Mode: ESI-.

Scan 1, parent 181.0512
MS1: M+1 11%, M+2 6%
Big peaks (> 25 %): 163.044	135.058	135.047 [C8H7O2- (loss of CH2O2)]	134.039	119.050 [C8H7O- (loss of CH2O3)]	107.051 [C7H7O- (loss of C2H2O3)]	72.992 [C2HO3- (loss of C7H8O)]	63.967 | Mid-size peaks (5–25 %): 93.035 [C6H5O- (loss of C3H4O3)]
ID: Level 2: Hydroxyphenyllactic acid | C9H10O4 | [M-H]- | O=C(O)C(O)Cc1ccc(O)cc1 The spectrum does not separate it from 4-Hydroxyphenyllactic acid (CC(O)(C(=O)O)c1ccc(O)cc1). Compound class: Phenylpropanoids and polyketides > Phenylpropanoic acids. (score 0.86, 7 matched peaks). RT 223 s.

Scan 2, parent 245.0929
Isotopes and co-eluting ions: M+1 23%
Big peaks (> 25 %): 116.050 [C8H6N- from *c1c[nH]c2ccccc12]	98.030	74.024 [C2H4NO2- glycinate]	58.031 [C2H4NO- (loss of C11H9NO2)] | Mid-size peaks (5–25 %): 203.088	159.094	129.060	98.019	72.009 [C2H2NO2- (loss of C11H11NO)]	41.997 [CNO- cyanate]
ID: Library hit: N-Acetyltryptophan; C13H14N2O3; [M-H]-; CC(=O)NC(Cc1c[nH]c2ccccc12)C(=O)O. Regioisomers cannot be ruled out by MS2. Class: Organic acids and derivatives / Carboxylic acids and derivatives. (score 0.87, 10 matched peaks). RT 200 s.

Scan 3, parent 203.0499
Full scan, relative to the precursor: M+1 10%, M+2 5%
Big peaks (> 25 %): 74.024 [C2H4NO2- (loss of C5H7NOS)] | Small peaks (≤ 5 %): 157.056	125.076	113.076	68.052	56.051 [C3H6N- (loss of C4H5NO3S)]
ID: Likely formula C7H12N2O3S ([M-H]-, ion C7H11N2O3S-). Class: Carboxylic acids and derivatives. (p = 0.99). RT 220 s.
Candidates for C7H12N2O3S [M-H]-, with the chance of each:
  O=C(O)CNC(=O)C1CCSCN1 (in silico) 13%
  2-[(2-methyl-1,3-thiazolidine-4-carbonyl)amino]acetic acid, CC1NC(C(=O)NCC(=O)O)CS1 6%
  something else 81%

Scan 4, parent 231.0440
Big peaks (> 25 %): 123.056 [C6H7N2O- (loss of C2H4O3S)]	100.004 [C3H2NO3- (loss of C5H9NOS)]	74.025 [C2H4NO2- (loss of C6H7NO2S)] | Mid-size peaks (5–25 %): 185.058 [C7H9N2O4- (loss of CH2S)]	84.047 [C4H6NO- (loss of C4H5NO3S)]	82.032	41.999 [CNO- (loss of C7H11NO3S)]
ID: Likely formula C8H12N2O4S ([M-H]-, ion C8H11N2O4S-). Class: Carboxylic acids and derivatives. (p = 0.96). RT 224 s.

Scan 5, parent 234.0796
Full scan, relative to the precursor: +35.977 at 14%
Big peaks (> 25 %): 105.039 [C4H9OS- (loss of C5H7NO3)] | Mid-size peaks (5–25 %): 103.021 [C4H7OS- (loss of C5H9NO3)]	84.043
ID: Likely formula C9H17NO4S ([M-H]-, ion C9H16NO4S-). Class: Carboxylic acids and derivatives. (p = 0.98). RT 223 s.
Candidates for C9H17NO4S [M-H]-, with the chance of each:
  2-acetamido-3-(4-hydroxybutan-2-ylsulfanyl)propanoic acid, CC(=O)NC(CSC(C)CCO)C(=O)O 15%
  2-acetamido-3-(3-hydroxybutylsulfanyl)propanoic acid, CC(=O)NC(CSCCC(C)O)C(=O)O 8%
  something else 77%

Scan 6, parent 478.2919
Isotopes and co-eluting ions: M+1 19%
Big peaks (> 25 %): 281.250 [C18H33O2- (loss of C5H12NO5P)] | Mid-size peaks (5–25 %): 478.286	196.039 | Small peaks (≤ 5 %): 282.252
ID: LPE 18:1, C23H46NO7P, [M-H]-; lysophosphatidylethanolamine by its class-specific fragments. The chain is known only by its carbons and double bonds. RT 193 s.

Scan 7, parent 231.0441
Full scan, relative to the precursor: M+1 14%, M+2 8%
Big peaks (> 25 %): 100.002 [C3H2NO3- (loss of C5H9NOS)]	74.026 [C2H4NO2- (loss of C6H7NO2S)] | Mid-size peaks (5–25 %): 153.068 [C7H9N2O2- (loss of CH2O2S)]	109.041 [C5H5N2O- (loss of C3H6O3S)]	99.058 [C4H7N2O- (loss of C4H4O3S)]	84.045 [C4H6NO- (loss of C4H5NO3S)]	82.030 [C4H4NO- (loss of C4H7NO3S)]	57.032	52.019 [C3H2N- (loss of C5H9NO4S)]	42.002
ID: Likely formula C8H12N2O4S ([M-H]-, ion C8H11N2O4S-). Class: Carboxylic acids and derivatives. (p = 0.93). RT 219 s.

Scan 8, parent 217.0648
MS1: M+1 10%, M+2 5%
Big peaks (> 25 %): 74.026 [C2H4NO2- (loss of C6H9NOS)] | Mid-size peaks (5–25 %): 171.082	139.088 [C7H11N2O- (loss of CH2O2S)]
ID: Likely formula C8H14N2O3S ([M-H]-, ion C8H13N2O3S-). Class: Carboxylic acids and derivatives. (p = 0.96). RT 210 s.
Candidates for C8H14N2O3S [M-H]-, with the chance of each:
  CC1(C)SCNC1C(=O)NCC(=O)O (in silico) 15%
  something else 85%

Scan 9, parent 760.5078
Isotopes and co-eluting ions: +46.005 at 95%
Big peaks (> 25 %): 760.514 [C40H75NO10P- precursor]	673.475	255.227 | Mid-size peaks (5–25 %): 674.489	452.280 [C21H43NO7P-]	391.224	389.201	256.240	253.215 [C16H29O2-]	152.997 [C3H6O5P-]
ID: The ion is C40H75NO10P-. Class: Glycerophospholipids. (p = 0.99). RT 196 s.

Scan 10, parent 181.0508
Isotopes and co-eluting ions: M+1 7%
Big peaks (> 25 %): 135.047 [C8H7O2- (loss of CH2O2)]	134.039	119.052 [C8H7O- (loss of CH2O3)]	72.997 | Mid-size peaks (5–25 %): 163.041 [C9H7O3- (loss of H2O)]	117.035 [C8H5O- (loss of CH2O2 + H2O)]	107.050 [C7H7O- from *Cc1ccc(O)cc1]	106.046	93.036	74.001
ID: Neutral formula C9H10O4 ([M-H]-); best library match Hydroxyphenyllactic acid, SMILES C(O)(Cc1ccc(O)cc1)C(=O)O. Compound class: Phenylpropanoids and polyketides / Phenylpropanoic acids. RT 216 s.

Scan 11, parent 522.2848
Big peaks (> 25 %): 435.248 [C21H40O7P- (loss of C3H5NO2)]	152.997 [C3H6O5P-] | Mid-size peaks (5–25 %): 522.281 [C24H45NO9P- precursor]	78.962
ID: Lipid LPS 18:1 (C24H46NO9P, [M-H]-), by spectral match. The chain is known only by its carbons and double bonds. Compound class: lysophosphatidylserine. RT 229 s.

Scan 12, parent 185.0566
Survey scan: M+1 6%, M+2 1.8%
Big peaks (> 25 %): 74.026 [C2H4NO2- (loss of C5H5NO2)] | Mid-size peaks (5–25 %): 100.007	84.046 [C4H6NO- (loss of C3H3NO3)]	42.001 | Small peaks (≤ 5 %): 61.985
ID: The ion is C7H9N2O4-. Class: Carboxylic acids and derivatives. (p = 0.98). RT 224 s.

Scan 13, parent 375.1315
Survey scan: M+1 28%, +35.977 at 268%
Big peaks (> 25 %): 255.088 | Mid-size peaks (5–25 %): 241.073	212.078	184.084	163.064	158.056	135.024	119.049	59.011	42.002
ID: Tentative: Riboflavin (C17H20N4O6, [M-H]-), Cc1cc2nc3c(=O)[nH]c(=O)nc-3n(CC(O)C(O)C(O)CO)c2cc1C, or a close isomer. Belongs to Organoheterocyclic compounds > Pteridines and derivatives. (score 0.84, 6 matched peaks). RT 207 s.

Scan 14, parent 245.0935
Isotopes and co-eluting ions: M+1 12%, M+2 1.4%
Big peaks (> 25 %): 203.081 [C11H11N2O2- (loss of C2H2O)]	116.049 [C8H6N- from *c1c[nH]c2ccccc12]	98.025 [C4H4NO2- (loss of C9H9NO)]	74.025 [C2H4NO2- glycinate]	58.032 | Mid-size peaks (5–25 %): 159.094 [C10H11N2- (loss of C3H2O3)]	142.069	130.065 [C9H8N- from *Cc1c[nH]c2ccccc12]	72.045 [C3H6NO- (loss of C10H7NO2)]	42.000 [CNO- cyanate]
ID: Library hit: N-Acetyltryptophan; C13H14N2O3; [M-H]-; CC(=O)NC(Cc1c[nH]c2ccccc12)C(=O)O. Belongs to Organic acids and derivatives > Carboxylic acids and derivatives. RT 208 s.

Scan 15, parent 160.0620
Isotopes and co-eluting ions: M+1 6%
Big peaks (> 25 %): 88.042 [C3H6NO2- (loss of C3H4O2)]	43.019 [C2H3O- (loss of C4H7NO3)] | Mid-size peaks (5–25 %): 72.043	41.008
ID: Likely formula C6H11NO4 ([M-H]-, ion C6H10NO4-). Class: Carboxylic acids and derivatives. (p = 0.99). RT 230 s.
Candidates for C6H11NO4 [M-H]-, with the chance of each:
  2-(2-hydroxypropanoylamino)propanoic acid, CC(O)C(=O)NC(C)C(=O)O 48%
  something else 52%

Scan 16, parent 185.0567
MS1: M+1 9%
Big peaks (> 25 %): 74.024 [C2H4NO2- (loss of C5H5NO2)] | Mid-size peaks (5–25 %): 100.000	84.046 [C4H6NO- (loss of C3H3NO3)]	84.034	57.037	42.000 [CNO- (loss of C6H9NO3)]
ID: The ion is C7H9N2O4-. Class: Carboxylic acids and derivatives. (p = 0.98). RT 219 s.

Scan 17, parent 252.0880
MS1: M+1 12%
Big peaks (> 25 %): 136.077 [C8H10NO- (loss of C4H4O4)]	119.050 [C8H7O- (loss of C4H7NO4)]	88.042 [C3H6NO2- (loss of C9H8O3)] | Mid-size peaks (5–25 %): 180.069	163.037	134.061 [C8H8NO- (loss of C4H6O4)]	107.048 [C7H7O- (loss of C5H7NO4)]	106.043	44.014	43.021
ID: Tentative: N-Lactoyl-tyrosine (N-Lac-Tyr) (C12H15NO5, [M-H]-), c1cc(O)ccc1CC(N=C(O)C(C)O)C(=O)O, or a close isomer. Class: Organic acids and derivatives / Carboxylic acids and derivatives. RT 218 s.

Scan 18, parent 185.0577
Big peaks (> 25 %): 74.026 [C2H4NO2- (loss of C5H5NO2)] | Mid-size peaks (5–25 %): 100.008	84.045 [C4H6NO- (loss of C3H3NO3)]	56.022	42.000 [CNO- (loss of C6H9NO3)] | Small peaks (≤ 5 %): 71.027	61.989	57.033 [C3H5O- (loss of C4H4N2O3)]	43.021 [C2H3O- (loss of C5H6N2O3)]	41.006
ID: Likely formula C7H10N2O4 ([M-H]-, ion C7H9N2O4-). Class: Carboxylic acids and derivatives. (p = 0.97). RT 223 s.

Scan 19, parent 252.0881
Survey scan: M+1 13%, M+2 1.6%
Big peaks (> 25 %): 88.040 [C3H6NO2- (loss of C9H8O3)] | Mid-size peaks (5–25 %): 163.043	136.079	134.062 [C8H8NO- (loss of C4H6O4)]	119.049 [C8H7O- (loss of C4H7NO4)]	107.050 [C7H7O- (loss of C5H7NO4)]	106.040	102.057 [C4H8NO2- (loss of C8H6O3)]	44.014	43.020
ID: Formula C12H15NO5, ion [M-H]-. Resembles N-Lactoyl-tyrosine (N-Lac-Tyr) (CC(O)C(O)=NC(Cc1ccc(O)cc1)C(=O)O) but not peak for peak; possibly an isomer. (Organic acids and derivatives / Carboxylic acids and derivatives). RT 223 s.

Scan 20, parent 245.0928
Big peaks (> 25 %): 74.024 [C2H4NO2- (loss of C11H9NO)] | Mid-size peaks (5–25 %): 203.084 [C11H11N2O2- (loss of C2H2O)]	142.062	116.047	98.024 [C4H4NO2- (loss of C9H9NO)]	94.922	72.045 [C3H6NO- (loss of C10H7NO2)]	59.014	45.000	41.998 [CNO-]
ID: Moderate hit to N-Acetyltryptophan, c1ccc2c(CC(NC(C)=O)C(=O)O)c[nH]c2c1; C13H14N2O3 as [M-H]-. The formula is firmer than the structure. (Organic acids and derivatives > Carboxylic acids and derivatives). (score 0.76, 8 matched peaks). RT 193 s.

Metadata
Source: Homo sapiens
Mass spectrometer: ABI Sciex 6600 TripleTOF
Study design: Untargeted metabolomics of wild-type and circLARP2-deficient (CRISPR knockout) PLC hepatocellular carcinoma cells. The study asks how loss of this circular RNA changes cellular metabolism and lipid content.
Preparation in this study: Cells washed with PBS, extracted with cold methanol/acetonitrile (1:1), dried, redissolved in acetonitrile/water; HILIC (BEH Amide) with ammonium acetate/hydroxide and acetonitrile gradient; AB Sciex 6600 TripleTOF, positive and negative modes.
Genotype: circLARP2 knockout
Strain: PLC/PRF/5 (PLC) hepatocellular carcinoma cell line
Material: Cultured cells
Sample: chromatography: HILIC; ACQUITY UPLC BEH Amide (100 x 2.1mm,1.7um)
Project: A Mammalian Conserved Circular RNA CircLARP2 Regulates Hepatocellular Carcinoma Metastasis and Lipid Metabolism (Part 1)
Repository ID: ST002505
